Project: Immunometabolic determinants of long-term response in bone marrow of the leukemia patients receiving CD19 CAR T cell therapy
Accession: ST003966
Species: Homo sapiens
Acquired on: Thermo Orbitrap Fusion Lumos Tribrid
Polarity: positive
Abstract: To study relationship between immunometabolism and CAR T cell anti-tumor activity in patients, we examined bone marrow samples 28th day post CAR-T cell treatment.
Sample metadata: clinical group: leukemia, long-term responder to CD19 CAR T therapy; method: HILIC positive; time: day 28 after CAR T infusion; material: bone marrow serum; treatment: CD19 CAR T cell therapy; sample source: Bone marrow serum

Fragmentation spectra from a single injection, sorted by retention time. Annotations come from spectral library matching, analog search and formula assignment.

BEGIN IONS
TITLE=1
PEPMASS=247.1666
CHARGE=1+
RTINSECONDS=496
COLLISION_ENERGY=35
124.0865 100 C6H10N3+
98.9838 22
148.0865 4 C8H10N3+
107.0601 4
66.0335 2
83.0601 2
END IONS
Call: The ion is C12H19N6+.

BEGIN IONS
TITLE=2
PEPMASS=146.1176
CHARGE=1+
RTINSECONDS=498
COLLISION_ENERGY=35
87.0437 100 C4H7O2+
60.0805 64 C3H10N+
43.0177 48 C2H3O+
45.0333 39 C2H5O+
146.1171 29 C7H16NO2+ precursor
58.0649 3
44.0493 3
END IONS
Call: C7H16NO2+; most likely C7H16NO2 as [M]+. No structure assigned.
Possible structures for C7H16NO2 [M]+ (probability): Deoxycarnitine, C[N+](C)(C)CCCC(=O)O: 0.37; Acetylcholine, CC(=O)OCC[N+](C)(C)C: 0.10; something else: 0.53

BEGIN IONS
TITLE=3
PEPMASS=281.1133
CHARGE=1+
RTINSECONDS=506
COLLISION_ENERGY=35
120.0804 100 C8H10N+
88.0390 34 C3H6NO2+
105.1100 27
166.0858 23 C9H12NO2+
104.1067 16
91.0540 13 C7H7+
175.0861 10 C10H11N2O+
87.0995 9
222.0216 7
130.0648 6 C9H8N+
200.0703 6 C12H10NO2+
103.0541 6 C8H7+
70.0286 5 C3H4NO+
235.1073 5 C12H15N2O3+
104.9919 4
56.9508 4
62.9816 3
136.1589 3
115.9783 3
END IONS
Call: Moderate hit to Asp-Phe, NC(CC(=O)O)C(=O)NC(Cc1ccccc1)C(=O)O; C13H16N2O5 as [M+H]+. The formula is firmer than the structure.

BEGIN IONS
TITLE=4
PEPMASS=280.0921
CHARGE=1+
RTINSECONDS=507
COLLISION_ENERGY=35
104.1068 100 C5H14NO+ choline
86.0963 30 C5H12N+
221.0184 23 C5H11NaO6P+ (piece *CCOP(=O)([O-])OCC(O)CO)
280.0919 6 C8H20NNaO6P+ precursor
60.0807 2 C3H10N+ protonated trimethylamine
71.0728 2
END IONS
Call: [M+Na]+, C8H20NO6P, C[N+](C)(C)CCOP(=O)([O-])OCC(O)CO, Glycero-3-phosphocholine [level 2]

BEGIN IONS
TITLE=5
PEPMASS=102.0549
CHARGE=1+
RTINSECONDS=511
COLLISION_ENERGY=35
61.0281 100 C2H5O2+
43.0176 88 C2H3O+
56.0492 51 C3H6N+
84.0440 46 C4H6NO+
42.0336 18 C2H4N+
41.0384 11 C3H5+
85.0474 11
57.0525 7
85.0280 7 C4H5O2+
58.0648 4
END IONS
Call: The ion is C4H8NO2+.
